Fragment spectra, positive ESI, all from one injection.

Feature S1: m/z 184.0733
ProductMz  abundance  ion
184.073  1.000  C5H15NO4P+ precursor
86.097  0.561  C5H12N+ (H3PO4 lost)
125.000  0.359  C2H6O4P+ (C3H9N lost)
60.082  0.113  C3H10N+ (C2H5O4P lost)
87.100  0.036
98.985  0.020
104.107  0.016
71.074  0.016
-> The ion is C5H15NO4P+. Estimated probability 1.00. It comes off at 0.3 min.

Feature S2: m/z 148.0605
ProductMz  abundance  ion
84.045  1.000  C4H6NO+ (CH2O2 + H2O lost)
102.055  0.320  C4H8NO2+ (CH2O2 lost)
130.050  0.290  C5H8NO3+ (H2O lost)
148.060  0.067  C5H10NO4+ precursor
85.048  0.056
130.967  0.033
56.050  0.021  C3H6N+ (C2H4O4 lost)
-> [M+H]+, C5H9NO4, C(CC(N)C(=O)O)C(=O)O, glutamic acid [level 2]. It comes off at 0.4 min.

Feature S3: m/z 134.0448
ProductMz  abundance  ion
74.024  1.000  C2H4NO2+ (C2H4O2 lost)
88.040  0.694  C3H6NO2+ (CH2O2 lost)
59.050  0.236  C3H7O+ (CHNO3 lost)
116.035  0.076  C4H6NO3+ (H2O lost)
134.045  0.064  C4H8NO4+ precursor
75.028  0.026
89.043  0.024
125.003  0.021
-> Aspartic acid, NC(CC(=O)O)C(=O)O; C4H7NO4, [M+H]+. No standard was run. Estimated probability 0.92. It comes off at 0.6 min.
Possible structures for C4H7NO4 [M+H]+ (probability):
Aspartic acid, NC(CC(=O)O)C(=O)O (0.92)
not listed (0.08)

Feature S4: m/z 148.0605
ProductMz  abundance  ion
84.045  1.000  C4H6NO+ (CH2O2 + H2O lost)
102.055  0.308  C4H8NO2+ (CH2O2 lost)
130.050  0.291  C5H8NO3+ (H2O lost)
130.967  0.104
107.951  0.052
148.061  0.052  C5H10NO4+ precursor
85.048  0.048
89.940  0.037
125.961  0.032
85.029  0.021  C4H5O2+ (CH5NO2 lost)
-> Level 2: glutamic acid | C5H9NO4 | [M+H]+ | C(=O)(O)CCC(N)C(=O)O. It comes off at 0.6 min.

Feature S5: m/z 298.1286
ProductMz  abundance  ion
280.118  1.000  C14H18NO5+ (H2O lost)
234.112  0.621  C13H16NO3+ (CH2O2 + H2O lost)
262.107  0.376  C14H16NO4+ (2 H2O lost)
120.081  0.318  C8H10N+ (C6H10O6 lost)
215.001  0.236
132.081  0.110  C9H10N+ (C5H10O6 lost)
131.058  0.103
281.121  0.096
252.124  0.092  C13H18NO4+ (CH2O2 lost)
276.898  0.091
166.086  0.082  C9H12NO2+ (C5H8O4 lost)
87.045  0.078  C4H7O2+
235.116  0.076
98.061  0.070  C5H8NO+
174.091  0.066  C11H12NO+ (C3H8O5 lost)
70.066  0.065  C4H8N+
91.055  0.061  C7H7+
211.144  0.060
89.060  0.059  C4H9O2+
216.102  0.056  C13H14NO2+ (CH6O4 lost)
198.091  0.052  C13H12NO+ (CH8O5 lost)
298.130  0.048  C14H20NO6+ precursor
214.103  0.047
81.934  0.047
144.081  0.046  C10H10N+ (C4H10O6 lost)
137.929  0.046
180.140  0.044
127.925  0.042
-> Likely formula C14H19NO6 ([M+H]+, ion C14H20NO6+). Estimated probability 0.93. It comes off at 0.7 min.
Possible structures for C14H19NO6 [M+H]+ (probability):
O=C(O)C(Cc1ccccc1)NCC1(O)OCC(O)C1O (0.24)
O=C(O)C(Cc1ccccc1)NCC(=O)C(O)C(O)CO (0.19)
not listed (0.57)

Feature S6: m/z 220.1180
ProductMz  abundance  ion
185.081  1.000  C9H13O4+ (H2O + NH3 lost)
167.070  0.442  C9H11O3+ (2 H2O + NH3 lost)
143.070  0.294  C7H11O3+ (C2H7NO2 lost)
149.060  0.250  C9H9O2+ (H9NO3 lost)
121.065  0.201  C8H9O+ (CH9NO4 lost)
125.060  0.189  C7H9O2+ (C2H9NO3 lost)
203.092  0.144  C9H15O5+ (NH3 lost)
139.075  0.132  C8H11O2+ (CH7NO3 lost)
101.024  0.103  C4H5O3+ (C5H13NO2 lost)
186.084  0.096
155.107  0.073
107.050  0.071  C7H7O+ (C2H11NO4 lost)
85.029  0.070  C4H5O2+ (C5H13NO3 lost)
109.065  0.063  C7H9O+ (C2H9NO4 lost)
97.065  0.052  C6H9O+ (C3H9NO4 lost)
168.074  0.048
167.107  0.045
123.081  0.045  C8H11O+ (CH7NO4 lost)
67.055  0.044  C5H7+ (C4H11NO5 lost)
95.086  0.042  C7H11+ (C2H7NO5 lost)
93.070  0.035
141.091  0.033
55.019  0.027
150.063  0.026
127.076  0.026
144.074  0.026
130.050  0.024
95.050  0.024
-> Likely formula C9H14O5 ([M+NH4]+, ion C9H18NO5+). Estimated probability 1.00. It comes off at 0.8 min.
Possible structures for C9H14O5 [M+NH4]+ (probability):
3-hydroxy-4-(6-oxooxan-2-yl)butanoic acid, O=C(O)CC(O)CC1CCCC(=O)O1 (0.04)
4-oxononanedioic acid, O=C(O)CCCCC(=O)CCC(=O)O (0.04)
O=C(O)CCC1CCC(CC(=O)O)O1 (in silico) (0.03)
not listed (0.89)

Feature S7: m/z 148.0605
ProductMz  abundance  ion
84.045  1.000  C4H6NO+ (CH2O2 + H2O lost)
130.967  0.588
102.055  0.322  C4H8NO2+ (CH2O2 lost)
107.951  0.320
130.050  0.303  C5H8NO3+ (H2O lost)
125.961  0.177
89.940  0.166
130.008  0.092
97.008  0.081
105.034  0.075
148.061  0.073  C5H10NO4+ precursor
85.048  0.066
122.020  0.056
88.953  0.045
120.024  0.042
71.930  0.042
56.050  0.038
105.963  0.038
121.966  0.034
93.070  0.030
91.055  0.026
113.964  0.026
72.938  0.023
121.065  0.023
123.965  0.021
-> glutamic acid, NC(CCC(=O)O)C(=O)O; C5H9NO4, [M+H]+. No standard was run. Estimated probability 0.94. It comes off at 1.2 min.
Possible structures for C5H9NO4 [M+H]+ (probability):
glutamic acid, NC(CCC(=O)O)C(=O)O (0.94)
not listed (0.06)

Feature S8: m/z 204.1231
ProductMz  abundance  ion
169.086  1.000  C9H13O3+ (H2O + NH3 lost)
151.075  0.751  C9H11O2+ (2 H2O + NH3 lost)
163.940  0.583
128.951  0.536
109.065  0.450  C7H9O+ (C2H9NO3 lost)
176.972  0.299
133.065  0.226  C9H9O+ (H9NO3 lost)
123.081  0.214  C8H11O+ (CH7NO3 lost)
141.091  0.184  C8H13O2+ (CH5NO2 lost)
135.945  0.167
146.961  0.165
181.951  0.156
81.070  0.148  C6H9+ (C3H9NO4 lost)
60.045  0.143
55.935  0.136
170.089  0.127
90.948  0.126
88.969  0.124
95.086  0.119  C7H11+ (C2H7NO4 lost)
187.097  0.114  C9H15O4+ (NH3 lost)
105.935  0.109
146.060  0.104
125.060  0.100  C7H9O2+ (C2H9NO2 lost)
188.070  0.095
204.123  0.090  C9H18NO4+ precursor
107.951  0.090
116.053  0.085
146.982  0.081
-> Likely formula C9H14O4 ([M+NH4]+, ion C9H18NO4+). Estimated probability 0.96. It comes off at 1.3 min.

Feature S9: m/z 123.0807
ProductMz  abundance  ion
79.019  1.000  C5H3O+ (C3H8 lost)
123.081  0.965  C8H11O+ precursor
88.024  0.356
95.086  0.290  C7H11+ (CO lost)
70.013  0.241
56.966  0.224
100.025  0.214
95.050  0.195  C6H7O+ (C2H4 lost)
67.055  0.190  C5H7+ (C3H4O lost)
81.071  0.172  C6H9+ (C2H2O lost)
79.055  0.109  C6H7+ (C2H4O lost)
80.050  0.105
96.045  0.086
97.065  0.079  C6H9O+ (C2H2 lost)
97.029  0.075
55.935  0.068
97.008  0.068
81.015  0.055
55.055  0.051  C4H7+ (C4H4O lost)
68.050  0.042
61.008  0.037
93.070  0.037
101.025  0.034
-> Likely formula C8H10O ([M+H]+, ion C8H11O+). Estimated probability 0.95. It comes off at 1.3 min.

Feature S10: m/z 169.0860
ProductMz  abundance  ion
109.065  1.000  C7H9O+ (C2H4O2 lost)
123.081  0.582  C8H11O+ (CH2O2 lost)
128.019  0.396
81.071  0.383  C6H9+ (C3H4O3 lost)
151.075  0.351  C9H11O2+ (H2O lost)
111.044  0.342  C6H7O2+ (C3H6O lost)
125.107  0.302
146.030  0.274
146.982  0.243
169.086  0.204  C9H13O3+ precursor
152.107  0.199
111.081  0.185  C7H11O+ (C2H2O2 lost)
128.971  0.180
107.086  0.171  C8H11+ (CH2O3 lost)
95.086  0.161  C7H11+ (C2H2O3 lost)
93.070  0.148  C7H9+ (C2H4O3 lost)
79.055  0.143  C6H7+ (C3H6O3 lost)
133.065  0.129  C9H9O+ (2 H2O lost)
100.112  0.111
127.075  0.108  C7H11O2+ (C2H2O lost)
110.068  0.099
88.953  0.090
119.030  0.090
67.055  0.089  C5H7+ (C4H6O3 lost)
124.076  0.089
98.985  0.087
147.025  0.087
140.131  0.079
-> Likely formula C9H12O3 ([M+H]+, ion C9H13O3+). Estimated probability 0.90. It comes off at 1.4 min.
Possible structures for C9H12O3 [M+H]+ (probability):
3,5-dimethyl-5-(2-oxopropyl)furan-2-one, CC(=O)CC1(C)C=C(C)C(=O)O1 (0.10)
3-methyl-2-(3-oxobutyl)-2H-furan-5-one, CC(=O)CCC1OC(=O)C=C1C (0.09)
CC(=O)CCC1=C(C)COC1=O (in silico) (0.06)
not listed (0.75)

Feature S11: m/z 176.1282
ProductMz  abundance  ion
141.091  1.000  C8H13O2+ (H2O + NH3 lost)
128.951  0.396
123.081  0.251  C8H11O+ (2 H2O + NH3 lost)
88.040  0.189
134.045  0.177
135.945  0.155
81.071  0.153  C6H9+ (C2H9NO3 lost)
146.961  0.153
97.065  0.151  C6H9O+ (C2H9NO2 lost)
95.086  0.133  C7H11+ (CH7NO3 lost)
55.935  0.094
142.094  0.093
125.003  0.083
88.969  0.073
106.992  0.068
116.035  0.061
107.951  0.059
99.081  0.058  C6H11O+ (C2H7NO2 lost)
153.956  0.056
74.024  0.048
90.948  0.046
131.974  0.045
172.952  0.043
125.961  0.041
158.962  0.038
85.029  0.038
114.972  0.030
124.084  0.029
-> Likely formula C8H14O3 ([M+NH4]+, ion C8H18NO3+). Estimated probability 0.98. It comes off at 1.4 min.

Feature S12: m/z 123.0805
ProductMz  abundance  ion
79.018  1.000  C5H3O+ (C3H8 lost)
123.081  0.850  C8H11O+ precursor
88.024  0.379
70.013  0.251
100.025  0.241
56.966  0.197
95.086  0.173  C7H11+ (CO lost)
95.050  0.157  C6H7O+ (C2H4 lost)
67.055  0.111  C5H7+ (C3H4O lost)
55.935  0.109
79.055  0.104  C6H7+ (C2H4O lost)
96.045  0.092
81.070  0.080  C6H9+ (C2H2O lost)
97.008  0.076
80.035  0.058
80.050  0.053
118.035  0.053
83.050  0.046  C5H7O+ (C3H4 lost)
95.061  0.046
105.070  0.044  C8H9+ (H2O lost)
55.055  0.040  C4H7+ (C4H4O lost)
64.980  0.033
-> Likely formula C8H10O ([M+H]+, ion C8H11O+). Estimated probability 0.96. It comes off at 1.5 min.

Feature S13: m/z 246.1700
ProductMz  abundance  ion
167.107  1.000  C10H15O2+ (C2H9NO2 lost)
188.071  0.884
183.102  0.741  C10H15O3+ (C2H9NO lost)
85.065  0.725  C5H9O+ (C7H15NO3 lost)
60.082  0.419
153.091  0.397  C9H13O2+ (C3H11NO2 lost)
146.060  0.383
132.012  0.375
224.927  0.353
124.087  0.309
165.091  0.303  C10H13O2+ (C2H11NO2 lost)
93.070  0.244  C7H9+ (C5H15NO4 lost)
121.102  0.229  C9H13+ (C3H11NO4 lost)
125.096  0.227  C8H13O+ (C4H11NO3 lost)
135.081  0.211  C9H11O+ (C3H13NO3 lost)
107.086  0.203  C8H11+ (C4H13NO4 lost)
132.996  0.199
185.118  0.195  C10H17O3+ (C2H7NO lost)
109.065  0.171  C7H9O+ (C5H15NO3 lost)
95.050  0.163  C6H7O+ (C6H17NO3 lost)
149.096  0.162  C10H13O+ (C2H11NO3 lost)
231.069  0.152
213.112  0.147
95.086  0.132  C7H11+ (C5H13NO4 lost)
125.060  0.131  C7H9O2+ (C5H15NO2 lost)
81.070  0.118  C6H9+ (C6H15NO4 lost)
184.080  0.115
184.105  0.101
-> The ion is C12H24NO4+. Estimated probability 1.00. It comes off at 1.6 min.

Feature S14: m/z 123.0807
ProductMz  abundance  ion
79.019  1.000  C5H3O+ (C3H8 lost)
88.024  0.483
123.081  0.446  C8H11O+ precursor
56.966  0.233
70.013  0.231
100.025  0.169
95.086  0.147  C7H11+ (CO lost)
95.050  0.086  C6H7O+ (C2H4 lost)
81.071  0.075  C6H9+ (C2H2O lost)
67.055  0.066  C5H7+ (C3H4O lost)
96.045  0.066
79.055  0.059  C6H7+ (C2H4O lost)
80.050  0.050
55.935  0.048
112.040  0.046
81.015  0.039
69.034  0.038
80.035  0.036
97.029  0.034
106.008  0.027
97.008  0.027
97.065  0.024
102.023  0.023
101.026  0.022
82.074  0.021
63.068  0.020
69.914  0.020
-> Likely formula C8H10O ([M+H]+, ion C8H11O+). Estimated probability 0.95. It comes off at 1.7 min.

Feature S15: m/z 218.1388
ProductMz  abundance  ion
183.102  1.000  C10H15O3+ (H2O + NH3 lost)
172.952  0.421
99.045  0.329  C5H7O2+ (C5H13NO2 lost)
165.091  0.289  C10H13O2+ (2 H2O + NH3 lost)
155.106  0.177  C9H15O2+ (CH5NO2 lost)
167.071  0.157
184.105  0.142
154.942  0.137
176.972  0.128
123.081  0.127  C8H11O+ (C2H9NO3 lost)
95.086  0.110  C7H11+ (C3H9NO4 lost)
141.091  0.108  C8H13O2+ (C2H7NO2 lost)
119.086  0.104  C9H11+ (CH9NO4 lost)
125.060  0.078  C7H9O2+ (C3H11NO2 lost)
137.096  0.078  C9H13O+ (CH7NO3 lost)
190.963  0.061
86.097  0.061
196.933  0.058
97.065  0.055  C6H9O+ (C4H11NO3 lost)
128.951  0.052
139.076  0.050  C8H11O2+ (C2H9NO2 lost)
127.076  0.049  C7H11O2+ (C3H9NO2 lost)
147.081  0.048  C10H11O+ (H9NO3 lost)
71.050  0.046  C4H7O+ (C6H13NO3 lost)
190.954  0.045
177.967  0.044
155.101  0.039
92.925  0.037
-> Likely formula C10H16O4 ([M+NH4]+, ion C10H20NO4+). Estimated probability 0.96. It comes off at 1.8 min.
Possible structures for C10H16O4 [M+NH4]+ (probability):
6,9-dioxo-decanoic acid, CC(=O)CCC(=O)CCCCC(=O)O (0.29)
not listed (0.71)

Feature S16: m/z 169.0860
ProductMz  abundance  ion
109.065  1.000  C7H9O+ (C2H4O2 lost)
123.081  0.547  C8H11O+ (CH2O2 lost)
111.044  0.493  C6H7O2+ (C3H6O lost)
151.076  0.299  C9H11O2+ (H2O lost)
81.071  0.236  C6H9+ (C3H4O3 lost)
128.019  0.177
125.107  0.167
107.086  0.131  C8H11+ (CH2O3 lost)
169.086  0.117  C9H13O3+ precursor
109.029  0.115  C6H5O2+ (C3H8O lost)
146.030  0.114
146.982  0.102
95.086  0.099  C7H11+ (C2H2O3 lost)
100.113  0.095
110.068  0.094
127.076  0.091  C7H11O2+ (C2H2O lost)
111.081  0.082  C7H11O+ (C2H2O2 lost)
88.953  0.081
128.971  0.081
142.147  0.074
79.055  0.074  C6H7+ (C3H6O3 lost)
93.070  0.070  C7H9+ (C2H4O3 lost)
124.112  0.069
141.055  0.065  C7H9O3+ (C2H4 lost)
67.055  0.060  C5H7+ (C4H6O3 lost)
118.035  0.060
99.008  0.055  C4H3O3+ (C5H10 lost)
124.084  0.053
-> Likely formula C9H12O3 ([M+H]+, ion C9H13O3+). Estimated probability 0.91. It comes off at 1.9 min.

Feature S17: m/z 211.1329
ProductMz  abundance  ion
99.044  1.000  C5H7O2+ (C7H12O lost)
95.050  0.522  C6H7O+ (C6H12O2 lost)
169.122  0.233  C10H17O2+ (C2H2O lost)
109.065  0.229  C7H9O+ (C5H10O2 lost)
135.081  0.148  C9H11O+ (C3H8O2 lost)
153.091  0.130  C9H13O2+ (C3H6O lost)
71.050  0.116  C4H7O+ (C8H12O2 lost)
151.112  0.104  C10H15O+ (C2H4O2 lost)
100.048  0.070
133.101  0.066  C10H13+ (C2H6O3 lost)
93.070  0.062  C7H9+ (C5H10O3 lost)
211.133  0.048  C12H19O3+ precursor
107.086  0.040  C8H11+ (C4H8O3 lost)
95.086  0.038
123.081  0.034
96.053  0.031
175.112  0.029
170.126  0.028
111.081  0.027
109.102  0.027
193.122  0.027
149.060  0.024
193.930  0.023
110.068  0.022
187.917  0.022
-> The ion is C12H19O3+. Estimated probability 1.00. It comes off at 2.1 min.

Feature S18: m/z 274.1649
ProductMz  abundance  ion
140.107  1.000  C8H14NO+ (C5H10O4 lost)
95.086  0.477  C7H11+ (C6H13NO5 lost)
123.080  0.339  C8H11O+ (C5H13NO4 lost)
232.154  0.271
111.081  0.242  C7H11O+ (C6H13NO4 lost)
97.102  0.206  C7H13+ (C6H11NO5 lost)
197.117  0.203  C11H17O3+ (C2H7NO2 lost)
214.144  0.155  C11H20NO3+ (C2H4O2 lost)
101.060  0.128  C5H9O2+ (C8H15NO3 lost)
158.118  0.126  C8H16NO2+ (C5H8O3 lost)
183.102  0.123  C10H15O3+ (C3H9NO2 lost)
74.097  0.122  C4H12N+
99.044  0.121  C5H7O2+ (C8H17NO3 lost)
257.149  0.112
229.929  0.112
56.050  0.107  C3H6N+
141.091  0.103  C8H13O2+ (C5H11NO3 lost)
95.050  0.102  C6H7O+ (C7H17NO4 lost)
109.065  0.101  C7H9O+ (C6H15NO4 lost)
81.071  0.090  C6H9+ (C7H15NO5 lost)
127.075  0.087  C7H11O2+ (C6H13NO3 lost)
215.127  0.086  C11H19O4+ (C2H5NO lost)
149.096  0.078  C10H13O+ (C3H11NO4 lost)
125.096  0.077  C8H13O+ (C5H11NO4 lost)
241.145  0.077
241.107  0.075
203.107  0.066  C13H15O2+ (H9NO3 lost)
105.070  0.064  C8H9+ (C5H15NO5 lost)
-> The ion is C13H24NO5+. Estimated probability 0.99. It comes off at 2.1 min.

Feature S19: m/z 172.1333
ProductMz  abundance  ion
109.102  1.000  C8H13+ (CH5NO2 lost)
148.977  0.672
130.967  0.611
67.055  0.537  C5H7+ (C4H11NO2 lost)
100.113  0.481
142.147  0.199
107.951  0.171
155.107  0.160  C9H15O2+ (NH3 lost)
89.940  0.149
113.060  0.141  C6H9O2+ (C3H9N lost)
125.961  0.128
128.144  0.112
110.105  0.107
137.096  0.101  C9H13O+ (H2O + NH3 lost)
149.940  0.096
81.071  0.088  C6H9+ (C3H9NO2 lost)
150.014  0.083
95.086  0.078  C7H11+ (C2H7NO2 lost)
131.930  0.072
111.081  0.072  C7H11O+ (C2H7NO lost)
83.086  0.070  C6H11+ (C3H7NO2 lost)
113.108  0.066
149.961  0.065
132.004  0.065
119.086  0.062  C9H11+ (2 H2O + NH3 lost)
99.081  0.061  C6H11O+ (C3H7NO lost)
85.065  0.056  C5H9O+ (C4H9NO lost)
72.081  0.054
-> The ion is C9H18NO2+. Estimated probability 0.99. It comes off at 2.1 min.

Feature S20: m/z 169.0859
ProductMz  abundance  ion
123.081  1.000  C8H11O+ (CH2O2 lost)
95.086  0.546  C7H11+ (C2H2O3 lost)
151.075  0.230  C9H11O2+ (H2O lost)
169.086  0.229  C9H13O3+ precursor
79.055  0.148  C6H7+ (C3H6O3 lost)
81.070  0.147  C6H9+ (C3H4O3 lost)
125.060  0.138  C7H9O2+ (C2H4O lost)
105.070  0.136  C8H9+ (CH2O2 + H2O lost)
97.065  0.101  C6H9O+ (C3H4O2 lost)
124.084  0.096
109.065  0.071  C7H9O+ (C2H4O2 lost)
67.055  0.047  C5H7+ (C4H6O3 lost)
96.089  0.046
143.070  0.041  C7H11O3+ (C2H2 lost)
113.060  0.040
107.086  0.037
152.079  0.031
125.107  0.025
125.096  0.024
55.019  0.023
143.107  0.023
111.044  0.021
93.070  0.020
-> The ion is C9H13O3+. Estimated probability 1.00. It comes off at 2.2 min.

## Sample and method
Sample origin: Homo sapiens
Acquired on: Q Exactive
Study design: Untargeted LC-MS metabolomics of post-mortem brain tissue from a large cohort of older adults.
Sample: material: brain tissue
Data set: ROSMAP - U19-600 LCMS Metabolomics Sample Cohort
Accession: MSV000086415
